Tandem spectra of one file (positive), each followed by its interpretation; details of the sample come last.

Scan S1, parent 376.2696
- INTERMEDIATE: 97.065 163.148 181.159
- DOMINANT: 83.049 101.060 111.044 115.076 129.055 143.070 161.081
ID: Fragment formulas: 161.081 C7H13O4+, 143.070 C7H11O3+, 129.055 C6H9O3+, 115.076 C6H11O2+, 111.044 C6H7O2+, 83.049 C5H7O+. C19H38NO6+; most likely C19H34O6 as [M+NH4]+. No structure assigned. Class: Fatty Acyls. (p = 0.99). RT = 10.1 min

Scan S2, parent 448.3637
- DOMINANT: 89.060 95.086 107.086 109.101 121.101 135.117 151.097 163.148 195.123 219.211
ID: C24H50NO6+; most likely C24H46O6 as [M+NH4]+. No structure assigned. (p = 0.94). RT = 10.2 min

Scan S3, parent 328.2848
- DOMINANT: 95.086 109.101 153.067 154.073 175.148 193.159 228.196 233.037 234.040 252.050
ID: Fragment formulas: 228.196 C13H26NO2+, 175.148 C13H19+, 109.101 C8H13+, 95.086 C7H11+. Ion formula C19H38NO3+; adduct and structure open. (p = 0.99). RT = 10.2 min

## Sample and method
Source given for the study: Ocean Environmental Samples
Mass spectrometer: Q Exactive
Study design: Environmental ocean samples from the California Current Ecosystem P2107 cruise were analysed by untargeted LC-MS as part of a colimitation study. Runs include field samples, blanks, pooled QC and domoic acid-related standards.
Method: Q Exactive
Title: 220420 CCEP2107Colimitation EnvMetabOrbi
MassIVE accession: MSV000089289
